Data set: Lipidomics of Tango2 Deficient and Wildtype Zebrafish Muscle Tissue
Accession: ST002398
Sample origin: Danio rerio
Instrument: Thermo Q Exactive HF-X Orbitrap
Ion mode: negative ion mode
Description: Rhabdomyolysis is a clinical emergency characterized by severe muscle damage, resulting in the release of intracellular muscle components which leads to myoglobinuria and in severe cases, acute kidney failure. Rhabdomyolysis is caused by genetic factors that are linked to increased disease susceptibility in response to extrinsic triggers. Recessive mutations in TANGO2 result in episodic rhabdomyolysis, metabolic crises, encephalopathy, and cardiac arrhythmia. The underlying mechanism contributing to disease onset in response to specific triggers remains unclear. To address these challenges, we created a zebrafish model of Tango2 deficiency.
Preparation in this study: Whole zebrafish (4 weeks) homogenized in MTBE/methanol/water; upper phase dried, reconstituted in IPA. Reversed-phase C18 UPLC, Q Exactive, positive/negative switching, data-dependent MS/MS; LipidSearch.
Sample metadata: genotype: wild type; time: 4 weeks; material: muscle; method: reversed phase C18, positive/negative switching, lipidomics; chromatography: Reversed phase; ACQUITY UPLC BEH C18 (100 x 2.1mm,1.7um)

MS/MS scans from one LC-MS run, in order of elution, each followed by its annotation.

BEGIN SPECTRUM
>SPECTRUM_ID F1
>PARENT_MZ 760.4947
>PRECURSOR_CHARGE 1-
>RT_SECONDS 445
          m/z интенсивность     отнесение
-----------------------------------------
     277.2178           100   C18H29O2-
     275.2022            85   C18H27O2-
      78.9582            12
     168.0426             9
     224.0700             7  C7H15NO5P-
     231.2139             6
      59.0129             5
      60.9270             4
      60.9304             4
     502.2951             3
     701.0836             3
     684.4432             3
     385.8430             2
      87.0792             2
END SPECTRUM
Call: C43H71NO8P-; most likely C43H72NO8P as [M-H]-. No structure assigned. Class: Glycerophospholipids.
Structure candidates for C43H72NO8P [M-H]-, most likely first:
  CCC=CCC=CCC=CCC=CCCCCC(=O)OC(COC(=O)CCCCCCCC=CCC=CCC=CCC)COP(=O)(O)OCCN(C)C, p=0.30
  something else, p=0.70

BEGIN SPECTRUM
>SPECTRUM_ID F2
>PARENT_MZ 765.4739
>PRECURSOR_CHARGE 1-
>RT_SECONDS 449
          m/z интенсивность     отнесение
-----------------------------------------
     277.2178           100   C18H29O2-
     152.9953            11
     215.8798            11
     215.8530             5
      78.9584             4
     171.0063             4
     765.4663             3   precursor
END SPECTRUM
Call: Head-group and chain ions give phosphatidylglycerol (or its isomer BMP): PG 18:3_18:3, C42H71O10P, [M-H]-.

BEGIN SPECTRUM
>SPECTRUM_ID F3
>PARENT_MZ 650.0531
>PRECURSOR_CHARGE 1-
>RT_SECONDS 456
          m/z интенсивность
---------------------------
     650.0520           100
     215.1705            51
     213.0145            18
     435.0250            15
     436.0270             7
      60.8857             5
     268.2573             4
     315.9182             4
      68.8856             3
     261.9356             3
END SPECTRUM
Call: Not annotated.

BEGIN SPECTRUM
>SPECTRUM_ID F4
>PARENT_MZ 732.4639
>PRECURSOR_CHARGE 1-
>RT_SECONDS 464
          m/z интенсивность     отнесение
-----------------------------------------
     275.2026           100   C18H27O2-
     277.2177            78   C18H29O2-
      78.9580            11
     231.2126             9     C17H27-
     140.0113             8
     275.2346             7
      59.0128             6
     474.2649             5 C23H41NO7P-
      99.9197             4
     134.0681             4
END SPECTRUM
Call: Level 3: PE 18:3_18:4 | C41H68NO8P | [M-H]-.

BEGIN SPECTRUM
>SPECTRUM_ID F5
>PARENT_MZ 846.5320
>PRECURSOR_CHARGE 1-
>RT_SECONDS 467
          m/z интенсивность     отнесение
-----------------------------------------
     277.2175           100   C18H29O2-
     301.2181            97   C20H29O2-
     257.2276            18     C19H29-
      60.9281            18
      60.9314            16
      78.9581            15
     701.8601            12
     332.8807            12
     168.0425            11    C8H8O4-•
     786.5162            10
     409.2530             8  C23H38O4P-
     286.1297             8  C13H20NO6-
     273.7079             8
END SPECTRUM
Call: Fragments are those of a phosphatidylcholine. Mass fits PC 18:3_20:5, C46H76NO8P, as [M+HCOO]-. Chain lengths come from the fragments; sn-positions and double-bond positions are open.

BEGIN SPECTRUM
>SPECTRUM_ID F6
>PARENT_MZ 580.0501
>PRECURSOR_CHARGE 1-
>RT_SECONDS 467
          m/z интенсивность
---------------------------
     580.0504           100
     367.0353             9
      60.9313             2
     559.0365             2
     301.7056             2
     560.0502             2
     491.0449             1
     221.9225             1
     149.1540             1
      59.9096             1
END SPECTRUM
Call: No annotation.

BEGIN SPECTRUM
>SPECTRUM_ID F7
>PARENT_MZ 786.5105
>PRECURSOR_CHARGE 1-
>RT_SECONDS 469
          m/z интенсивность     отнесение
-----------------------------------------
     277.2178           100   C18H29O2-
     301.2180            81   C20H29O2-
     257.2274            27
      78.9580            17
     168.0424            15
     224.0694            11  C7H15NO5P-
      60.9309             9
     203.1812             8     C15H23-
      59.0129             8
     301.2543             6    C21H33O-
     502.2958             5 C25H45NO7P-
     701.3133             5
      60.9275             3
     776.5012             3
     104.1018             3
END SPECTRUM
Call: C45H73NO8P-; most likely C45H74NO8P as [M-H]-. No structure assigned. Class: Glycerophospholipids.
Structure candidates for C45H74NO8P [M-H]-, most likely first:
  CCC=CCC=CCC=CCC=CCC=CCCCC(=O)OC(COC(=O)CCCCC=CCC=CCC=CCCCCC)COP(=O)(O)OCCN(C)C, p=0.18
  CCC=CCC=CCC=CCC=CCC=CCCCC(=O)OCC(COP(=O)(O)OCCN(C)C)OC(=O)CCCCCCCC=CCC=CCC=CCC, p=0.17
  something else, p=0.65

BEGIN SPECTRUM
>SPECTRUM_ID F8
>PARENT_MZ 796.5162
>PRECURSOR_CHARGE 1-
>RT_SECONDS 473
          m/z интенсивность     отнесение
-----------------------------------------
     253.2175           100   C16H29O2-
     215.0395            94
     275.2026            66   C18H27O2-
     277.2175            40   C18H29O2-
     249.1870            24   C16H25O2-
     251.2025            24   C16H27O2-
     736.4911            19
     279.2324            15
     224.0694            11  C7H15NO5P-
      60.9326            10
     168.0428             8
      60.9356             7
     240.9751             6
      78.9578             6
     371.8704             6
     758.3293             6
      83.0244             5
     188.9833             5
     176.9072             5
END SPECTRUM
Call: PC 34:5, C42H74NO8P, [M+HCOO]-; phosphatidylcholine by its class-specific fragments. Only the total of carbons and double bonds is known.

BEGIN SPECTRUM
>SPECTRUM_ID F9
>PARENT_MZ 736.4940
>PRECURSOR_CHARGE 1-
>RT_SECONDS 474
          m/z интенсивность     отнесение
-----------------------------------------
     253.2176           100   C16H29O2-
     275.2020            64   C18H27O2-
     251.2024            11   C16H27O2-
      78.9581            10
     277.2175             9   C18H29O2-
     249.1865             9   C16H25O2-
     279.2337             8   C18H31O2-
      60.9300             8
     702.7930             7
     168.0422             6
     231.2121             4     C17H27-
     224.0707             4  C7H15NO5P-
     178.0521             3
     169.9471             3
END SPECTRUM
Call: C41H71NO8P-; most likely C41H72NO8P as [M-H]-. No structure assigned. Class: Glycerophospholipids.
Structure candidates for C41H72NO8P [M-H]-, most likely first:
  CCC=CCC=CCC=CCC=CCCCCC(=O)OC(COC(=O)CCCCCCCC=CCCCCCC)COP(=O)(O)OCCN(C)C, p=0.25
  CCC=CCC=CCC=CCC=CCCCCC(=O)OCC(COP(=O)(O)OCCN(C)C)OC(=O)CCCCCCCC=CCCCCCC, p=0.12
  something else, p=0.63

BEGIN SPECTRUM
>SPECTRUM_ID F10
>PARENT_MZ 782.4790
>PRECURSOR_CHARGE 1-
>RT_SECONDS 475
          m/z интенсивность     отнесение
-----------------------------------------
     275.2023           100   C18H27O2-
     327.2325            86  C15H36O5P-
     283.2437            54     C21H31-
     301.2175            48   C20H29O2-
     140.0114            47   C2H7NO4P-
      78.9581            38
      59.0129            28
     196.0384            27  C5H11NO5P-
      60.9297            23
     702.2692            19
     472.2498            16
     257.2294            13     C19H29-
     229.1979            13     C17H25-
     702.1426            12
     764.4964            11
     128.9341            10
      60.9327             9
      82.0295             9     C4H4NO-
END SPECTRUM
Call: phosphatidylethanolamine; PE 40:10; C45H70NO8P; [M-H]-. Sum composition; the individual chains are not resolved.

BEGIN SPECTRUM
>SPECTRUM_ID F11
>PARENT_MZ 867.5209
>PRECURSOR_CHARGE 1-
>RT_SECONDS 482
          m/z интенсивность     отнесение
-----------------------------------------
     329.2504           100   C22H33O2-
     327.2342            60   C22H31O2-
     152.9960            40    C3H6O5P-
     285.2576            39
     283.2446            37     C21H31-
     365.2324            30
     396.8408            29
END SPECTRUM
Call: Head-group and chain ions give phosphatidylglycerol (or its isomer BMP): PG 22:5_22:6, C50H77O10P, [M-H]-. Chain lengths come from the fragments; sn-positions and double-bond positions are open.

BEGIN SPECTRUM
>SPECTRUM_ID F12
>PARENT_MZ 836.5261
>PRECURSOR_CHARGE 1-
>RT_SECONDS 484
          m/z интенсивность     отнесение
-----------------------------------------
     301.2177           100   C20H29O2-
     327.2342            52   C22H31O2-
     283.2433            28     C21H31-
      60.9303            25
     257.2281            25     C19H29-
      78.9579            25
     168.0424            24
      59.0128            23
     224.0697            20  C7H15NO5P-
     702.0846            14
      58.0134            10
      79.9608             9
     197.9375             9
      63.0142             8
END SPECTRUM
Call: C49H75NO8P-; most likely C49H76NO8P as [M-H]-. No structure assigned. Class: Glycerophospholipids.
Structure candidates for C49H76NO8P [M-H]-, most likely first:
  CCC=CCC=CCC=CCC=CCC=CCC=CCCC(=O)OC(COC(=O)CCCC=CCC=CCC=CCC=CCC=CCC)COP(=O)(O)OCCN(C)C, p=0.30
  CCC=CCC=CCC=CCC=CCC=CCC=CCCC(=O)OCC(COP(=O)(O)OCCN(C)C)OC(=O)CCCC=CCC=CCC=CCC=CCC=CCC, p=0.25
  something else, p=0.45

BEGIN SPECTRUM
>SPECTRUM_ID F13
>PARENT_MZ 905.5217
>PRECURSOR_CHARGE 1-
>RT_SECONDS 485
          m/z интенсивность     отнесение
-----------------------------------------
     303.2334           100   C20H31O2-
     241.0127            80   C6H10O8P-
     701.4417            79 C37H66O10P-
      78.9581            76
     152.9950            55
     859.6243            47
     286.2133            47
     337.2748            45   C21H37O3-
      69.9015            41
     262.9858            40
END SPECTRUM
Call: Lipid: PI 20:4_20:4 (C49H79O13P, [M-H]-). Double-bond positions are not determined.

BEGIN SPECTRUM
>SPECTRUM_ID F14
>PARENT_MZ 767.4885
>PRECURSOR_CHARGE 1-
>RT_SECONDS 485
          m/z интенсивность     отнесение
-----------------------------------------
     279.2333           100   C18H31O2-
     277.2177            79   C18H29O2-
     152.9945            13
     218.9618            11
      78.9578             9
     218.9857             9
     767.4946             6   precursor
     203.8984             5
     207.0814             5
     159.9303             5
     545.7936             4
     271.9208             4
     210.9164             4
     171.0051             4
END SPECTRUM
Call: C42H72O10P-; most likely C42H73O10P as [M-H]-. No structure assigned. Class: Glycerophospholipids.

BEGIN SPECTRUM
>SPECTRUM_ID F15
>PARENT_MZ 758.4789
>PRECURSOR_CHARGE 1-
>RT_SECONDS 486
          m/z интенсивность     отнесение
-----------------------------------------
     301.2180           100   C20H29O2-
     277.2176            94   C18H29O2-
     257.2283            22     C19H29-
     140.0113            18    C6H4O4-•
      78.9582            14
     701.8871            13
      60.9335            13
     196.0370            10
      60.9305            10
     474.2630            10 C23H41NO7P-
     203.1815             8     C15H23-
      59.0127             6
     442.9805             6
      72.9757             6
      61.9556             6
     588.5589             6
END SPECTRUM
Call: PE 18:3_20:5, C43H70NO8P, [M-H]-; phosphatidylethanolamine by its class-specific fragments. Double-bond positions are not determined.

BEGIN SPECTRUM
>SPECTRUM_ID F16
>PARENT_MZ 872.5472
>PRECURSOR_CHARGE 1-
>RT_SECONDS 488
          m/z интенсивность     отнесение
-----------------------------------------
     277.2174           100   C18H29O2-
     327.2342            40   C22H31O2-
     283.2435            17     C21H31-
     168.0428            13    C8H8O4-•
      60.9330            10
     701.6373            10
     207.9008             9
      60.9300             8
      78.9579             8
     303.2314             7
     535.4716             7
     224.0697             7  C7H15NO5P-
     301.2158             6
     127.0767             6    C7H11O2-
     114.0368             6
     123.9391             5
END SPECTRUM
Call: C49H79NO10P-; most likely C48H78NO8P as [M+HCOO]-. No structure assigned. Class: Glycerophospholipids.

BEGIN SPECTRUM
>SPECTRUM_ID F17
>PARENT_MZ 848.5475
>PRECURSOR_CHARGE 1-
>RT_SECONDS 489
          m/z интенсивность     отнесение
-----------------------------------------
     277.2177           100   C18H29O2-
     303.2332            53   C20H31O2-
     168.0425             6
     788.5255             6 C45H75NO8P- (loss of C2H4O2)
      78.9582             6
     219.0865             6
     219.1109             6
     152.9953             3
     417.4627             3
     330.3968             3
      79.9717             3
END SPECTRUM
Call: Level 3: PC 18:3_20:4 | C46H78NO8P | [M+HCOO]-. Double-bond positions are not determined.

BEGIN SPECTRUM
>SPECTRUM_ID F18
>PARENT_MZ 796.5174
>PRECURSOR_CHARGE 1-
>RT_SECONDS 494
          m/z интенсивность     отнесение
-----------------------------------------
     215.0469           100
     227.2017            99   C14H27O2-
     301.2176            94   C20H29O2-
     215.0203            83     C8H7O7-
     281.2489            72   C18H33O2-
     247.1705            65   C16H23O2-
     275.2031            49   C18H27O2-
     253.2171            30
     736.4933            28 C41H71NO8P- (loss of C2H4O2)
      60.9365            27
     203.1804            25
     257.2291            19     C19H29-
     168.0425            15
     251.2018            15   C16H27O2-
     315.2334            15   C21H31O2-
      59.0128            14
     440.2182            13
      60.9335            13
     348.6674            13
     574.5233            12  C37H68NO3-
     243.1377            12   C9H24O5P-
     277.2166            12
     224.0689            11
END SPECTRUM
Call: phosphatidylcholine; PC 34:5; C42H74NO8P; [M+HCOO]-.

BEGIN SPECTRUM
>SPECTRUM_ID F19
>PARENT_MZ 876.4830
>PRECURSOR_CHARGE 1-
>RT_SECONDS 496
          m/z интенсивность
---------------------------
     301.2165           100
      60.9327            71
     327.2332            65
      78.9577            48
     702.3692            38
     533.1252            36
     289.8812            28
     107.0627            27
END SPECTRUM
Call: Unassigned.

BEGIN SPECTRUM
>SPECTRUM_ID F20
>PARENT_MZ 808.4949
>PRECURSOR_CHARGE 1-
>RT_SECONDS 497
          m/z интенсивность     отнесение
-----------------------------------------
     301.2182           100   C20H29O2-
     327.2341            62   C22H31O2-
     283.2446            60     C21H31-
     140.0114            43   C2H7NO4P-
      60.9317            42
      78.9583            30
     701.9100            24
     196.0373            23
      59.0128            22
     257.2278            18     C19H29-
     366.2985            16
     135.1461            15
      65.9357            14
END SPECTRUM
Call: Fragments are those of a phosphatidylethanolamine. Mass fits PE 20:5_22:6, C47H72NO8P, as [M-H]-. Double-bond positions are not determined.

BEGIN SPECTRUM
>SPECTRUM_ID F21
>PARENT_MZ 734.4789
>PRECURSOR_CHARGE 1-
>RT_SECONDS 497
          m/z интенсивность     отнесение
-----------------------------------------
     277.2179           100   C18H29O2-
     140.0112             5
      78.9582             5
      60.9311             3
     702.5390             3
     196.0395             3
END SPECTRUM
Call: PE 18:3_18:3, C41H70NO8P, [M-H]-; phosphatidylethanolamine by its class-specific fragments. Double-bond positions are not determined.

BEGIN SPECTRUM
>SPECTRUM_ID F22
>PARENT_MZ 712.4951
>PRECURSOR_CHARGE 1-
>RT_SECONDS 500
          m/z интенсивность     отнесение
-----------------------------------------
     227.2016           100   C14H27O2-
     277.2179            53   C18H29O2-
     253.2180            15   C16H29O2-
     251.2027            11   C16H27O2-
      60.9315             9
      78.9580             8
     701.8008             6
     168.0417             4
     298.6991             4
     157.1833             4
      89.0374             3
END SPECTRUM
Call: C39H71NO8P-; most likely C39H72NO8P as [M-H]-. No structure assigned. Class: Glycerophospholipids.
Structure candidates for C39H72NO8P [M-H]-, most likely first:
  CCC=CCC=CCC=CCCCCCCCC(=O)OC(COC(=O)CCCCCCCCCCCCC)COP(=O)(O)OCCN(C)C, p=0.25
  CCC=CCC=CCC=CCCCCCCCC(=O)OCC(COP(=O)(O)OCCN(C)C)OC(=O)CCCCCCCCCCCCC, p=0.15
  something else, p=0.60
